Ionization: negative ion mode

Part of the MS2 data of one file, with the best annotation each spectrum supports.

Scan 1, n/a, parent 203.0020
76.9698 159 (CHO2S-), 79.9572 452, 108.0216 999 (C6H4O2-•), 123.0451 466 (C7H7O2- (loss of SO3)), 174.9182 283, 192.9287 310
ID: C7H7O5S-; most likely C7H8O5S as [M-H]-. No structure assigned. Likely class: Organic sulfuric acids and derivatives.
Possible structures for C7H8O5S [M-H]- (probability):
  2-Methoxyphenol sulfate, COc1ccccc1OS(=O)(=O)O 0.28
  none of these 0.72

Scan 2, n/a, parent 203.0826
72.0088 90 (C2H2NO2-), 74.0245 468 (C2H4NO2- glycinate), 116.0505 999 (C8H6N- from *c1c[nH]c2ccccc12), 142.0661 272 (C10H8N- (loss of CH3NO2)), 174.9183 48, 192.9285 48
ID: [M-H]- of Tryptophan (C11H12N2O2); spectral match. c1cccc2[nH]cc(CC(N)C(=O)O)c12 No standard was run, so an isomer is possible. Compound class: Organoheterocyclic compounds / Indoles and derivatives.

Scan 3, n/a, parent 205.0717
59.0132 76 (C2H3O2-), 69.0342 545 (C4H5O-), 87.0449 85 (C4H7O2-), 113.0244 999 (C5H5O3- (loss of C3H8O3)), 131.0349 441 (C5H7O4- (loss of C3H6O2))
ID: Composition C8H13O6-; not identified further.

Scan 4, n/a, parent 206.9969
71.0497 440 (C4H7O-), 79.9572 999, 80.9648 278 (HO3S-), 118.9928 42, 127.0399 123 (C6H7O3- (loss of SO3)), 206.9978 123 (precursor)
ID: C6H7O6S-; most likely C6H8O6S as [M-H]-. No structure assigned.
Possible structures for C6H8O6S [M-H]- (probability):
  furaneol sulfate, CC1=C(OS(=O)(=O)O)C(=O)C(C)O1 0.34
  4.5-Dimethyl-3-hydroxy-2,5-dihydrofuran-2-one sulfate, CC1=C(OS(=O)(=O)O)C(=O)OC1C 0.05
  none of these 0.61

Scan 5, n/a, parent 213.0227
79.9572 217, 132.0578 64, 133.0659 999 (C9H9O- (loss of SO3)), 213.0228 146 (precursor)
ID: C9H9O4S-; most likely C9H10O4S as [M-H]-. No structure assigned.
Possible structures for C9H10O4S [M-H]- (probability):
  (4-prop-1-enylphenyl) hydrogen sulfate, CC=Cc1ccc(OS(=O)(=O)O)cc1 (in silico) 0.13
  none of these 0.87

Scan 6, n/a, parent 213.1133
57.0341 741 (C3H5O-), 59.0133 66 (C2H3O2-), 71.0499 999 (C4H7O-), 97.0658 49 (C6H9O-), 123.8780 82, 129.0556 69 (C6H9O3- (loss of C5H8O)), 151.1123 56 (C10H15O- (loss of CH2O3)), 169.1231 313 (C10H17O2- (loss of CO2)), 195.1034 164 (C11H15O3- (loss of H2O)), 213.1124 252 (precursor)
ID: C11H17O4-; most likely C11H18O4 as [M-H]-. No structure assigned.

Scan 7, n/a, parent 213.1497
61.9880 146, 71.0500 662 (C4H7O-), 89.1050 115, 122.8942 573, 134.0072 241, 169.1603 999 (C11H21O- (loss of CO2)), 195.1385 136 (C12H19O2- (loss of H2O)), 213.1498 675 (precursor)
ID: Composition C12H21O3-; not identified further.

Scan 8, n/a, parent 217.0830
88.0404 999 (C3H6NO2-), 89.0242 176 (C3H5O3-), 115.0203 55, 128.0354 773 (C5H6NO3- (loss of C3H7NO2)), 129.8673 140, 199.0725 48 (C8H11N2O4- (loss of H2O))
ID: Composition C8H13N2O5-; not identified further. Likely class: Carboxylic acids and derivatives.

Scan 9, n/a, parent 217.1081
59.0134 456 (C2H3O2- acetate or sugar cross-ring ion), 83.0501 53, 127.8703 345, 128.8777 72, 155.1077 340 (C9H15O2- (loss of CH2O3)), 157.0868 999 (C8H13O3- (loss of C2H4O2)), 217.1082 69 (precursor)
ID: Level 2: Hydroxysebacic acid | C10H18O5 | [M-H]- | O=C(O)CCCCCCC(O)CC(=O)O No standard was run, so an isomer is possible.

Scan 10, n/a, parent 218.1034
50.0793 43, 70.0561 170, 71.0134 63 (C3H3O2-), 71.0496 270 (C4H7O- from *C(C)(C)CO), 79.9569 128, 80.9650 53, 88.0401 999 (C3H6NO2-), 124.0165 280 (C6H4O3-•), 146.0823 554 (C6H12NO3- from *NC(=O)C(O)C(C)(C)CO)
ID: [M-H]- of C9H17NO5: pantothenic acid, CC(C)(CO)C(O)C(=O)NCCC(=O)O. Likely class: Organooxygen compounds.
Possible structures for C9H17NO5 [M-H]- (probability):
  pantothenic acid, CC(C)(CO)C(O)C(=O)NCCC(=O)O 0.93
  none of these 0.07

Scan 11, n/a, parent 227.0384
79.9572 192, 147.0816 999 (C10H11O- (loss of SO3)), 227.0387 136 (precursor)
ID: C10H11O4S-; most likely C10H12O4S as [M-H]-. No structure assigned.

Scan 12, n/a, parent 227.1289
83.0499 125 (C5H7O-), 97.0655 168 (C6H9O-), 111.0819 52 (C7H11O-), 165.1283 797 (C11H17O- (loss of CH2O3)), 183.1407 64, 209.1184 999 (C12H17O3- (loss of H2O)), 227.1294 755 (precursor)
ID: C12H19O4-; most likely C12H20O4 as [M-H]-. No structure assigned.

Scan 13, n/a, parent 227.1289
57.0341 648 (C3H5O-), 71.0499 999 (C4H7O-), 124.8906 96, 183.1389 539 (C11H19O2- (loss of CO2)), 209.1181 110 (C12H17O3- (loss of H2O)), 227.1286 430 (precursor)
ID: C12H19O4-; most likely C12H20O4 as [M-H]-. No structure assigned.
Possible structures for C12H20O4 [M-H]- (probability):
  CCC(=O)CCCCCC(=O)CCC(=O)O (in silico) 0.06
  CC(=O)CCCCCCC(=O)CCC(=O)O (in silico) 0.05
  none of these 0.89

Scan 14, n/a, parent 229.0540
79.9571 356, 149.0971 999 (C10H13O- (loss of SO3)), 229.0542 200 (precursor)
ID: C10H13O4S-; most likely C10H14O4S as [M-H]-. No structure assigned.
Possible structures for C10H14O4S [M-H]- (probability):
  thymol sulfate, Cc1ccc(C(C)C)c(OS(=O)(=O)O)c1 0.10
  (2-methyl-5-propan-2-ylphenyl) hydrogen sulfate, Cc1ccc(C(C)C)cc1OS(=O)(=O)O 0.09
  none of these 0.81

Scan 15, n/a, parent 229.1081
57.0342 168 (C3H5O-), 71.0500 152 (C4H7O-), 97.0292 124 (C5H5O2-), 99.0087 783 (C4H3O3-), 149.0976 133 (C10H13O- (loss of CH4O4)), 167.1075 420 (C10H15O2- (loss of CH2O3)), 184.8758 144, 185.1184 151 (C10H17O3- (loss of CO2)), 193.0872 417 (C11H13O3- (loss of 2 H2O)), 211.0969 999 (C11H15O4- (loss of H2O)), 229.1083 480 (precursor)
ID: Level 3: related to the [M-H]- ion of 4-Oxododecanedioic acid, O=C(O)CCCCCCCC(=O)CCC(=O)O, with -CH2 (-14.0157 Da). So [M-H]- of C11H18O5. Reads as one CH2 fewer (demethylated form or lower homolog). The formula is firmer than the structure.

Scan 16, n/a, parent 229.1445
59.0134 999 (C2H3O2-), 184.8763 41
ID: C12H21O4-; most likely C12H22O4 as [M-H]-. No structure assigned.

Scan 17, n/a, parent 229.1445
59.0134 999 (C2H3O2-), 181.8972 62, 184.8768 76, 202.8861 47
ID: C12H21O4-; most likely C12H22O4 as [M-H]-. No structure assigned.

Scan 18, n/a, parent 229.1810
59.0135 999 (C2H3O2-), 96.9601 269, 184.8770 83, 213.1291 216
ID: Composition C13H25O3-; not identified further.

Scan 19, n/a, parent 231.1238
59.0134 472 (C2H3O2-), 169.1237 303 (C10H17O2- (loss of CH2O3)), 171.1025 999 (C9H15O3- (loss of C2H4O2)), 231.1228 84 (precursor)
ID: Composition C11H19O5-; not identified further. Likely class: Hydroxy acids and derivatives.

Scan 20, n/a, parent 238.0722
68.9196 129, 96.9600 76, 179.0591 75, 194.0826 999 (C10H12NO3- (loss of CO2)), 238.0725 373 (precursor)
ID: C11H12NO5-; most likely C11H13NO5 as [M-H]-. No structure assigned.

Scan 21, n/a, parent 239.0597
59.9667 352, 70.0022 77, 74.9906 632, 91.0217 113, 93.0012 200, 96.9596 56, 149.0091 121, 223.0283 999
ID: Unassigned.

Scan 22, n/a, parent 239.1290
68.9262 396, 69.9107 89, 76.9699 78, 96.9600 116, 101.0606 62 (C5H9O2-), 103.9205 56, 109.0658 96 (C7H9O-), 111.0815 41 (C7H11O-), 139.0400 258 (C7H7O3-), 154.0640 463 (C8H10O3-•), 167.1445 145 (C11H19O- (loss of C2O3)), 181.8982 202, 183.9132 125, 195.1391 999 (C12H19O2- (loss of CO2))
ID: C13H19O4-; most likely C13H20O4 as [M-H]-. No structure assigned.
Possible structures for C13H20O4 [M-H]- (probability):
  CC(C)CC(=O)C1=C(O)C(CC(C)C)OC1=O 0.07
  CC(C)(C)C(=O)C1(O)OC(=O)C=C1C(C)(C)C (in silico) 0.07
  none of these 0.86

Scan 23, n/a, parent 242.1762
181.1598 711 (C12H21O- (loss of CH3NO2)), 224.1658 134 (C13H22NO2- (loss of H2O)), 225.1496 912 (C13H21O3- (loss of NH3)), 242.1761 999 (precursor)
ID: C13H24NO3-; most likely C13H25NO3 as [M-H]-. No structure assigned. Likely class: Fatty Acyls.
Possible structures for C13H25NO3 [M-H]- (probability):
  13-amino-13-oxotridecanoic acid, NC(=O)CCCCCCCCCCCC(=O)O (in silico) 0.17
  none of these 0.83

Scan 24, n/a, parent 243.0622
110.0247 228 (C5H4NO2-), 140.0353 132 (C6H6NO3-), 153.0305 999 (C6H5N2O3- (loss of C3H6O3)), 183.0408 102 (C7H7N2O4- (loss of C2H4O2))
ID: Composition C9H11N2O6-; not identified further. Likely class: Nucleoside and nucleotide analogues.

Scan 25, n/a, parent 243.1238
57.0341 58 (C3H5O-), 71.0497 117 (C4H7O-), 99.0086 305 (C4H3O3- from *C(=O)CCC(=O)O), 125.0969 42 (C8H13O-), 181.1227 362 (C11H17O2- (loss of CH2O3)), 199.1340 113 (C11H19O3- (loss of CO2)), 207.1031 609 (C12H15O3- (loss of 2 H2O)), 225.1136 999 (C12H17O4- (loss of H2O)), 243.1229 389 (precursor)
ID: Level 2: 4-Oxododecanedioic acid | C12H20O5 | [M-H]- | O=C(O)CCCCCCCC(=O)CCC(=O)O Shorthand FA 12:2;O3.

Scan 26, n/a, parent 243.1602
59.0134 999 (C2H3O2-)
ID: C13H23O4-; most likely C13H24O4 as [M-H]-. No structure assigned.

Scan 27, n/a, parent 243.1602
59.0134 999 (C2H3O2-), 181.1598 46 (C12H21O- (loss of CH2O3))
ID: C13H23O4-; most likely C13H24O4 as [M-H]-. No structure assigned.

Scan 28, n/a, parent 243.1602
61.9880 282, 90.9775 257, 96.0151 262, 181.1595 999 (C12H21O- (loss of CH2O3)), 243.1611 512 (precursor)
ID: Composition C13H23O4-; not identified further. Likely class: Fatty Acyls.

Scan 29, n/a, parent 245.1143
116.0715 999 (C5H10NO2-), 128.0355 840 (C5H6NO3-), 183.1137 55 (C9H15N2O2- (loss of CH2O3))
ID: Composition C10H17N2O5-; not identified further. Likely class: Carboxylic acids and derivatives.
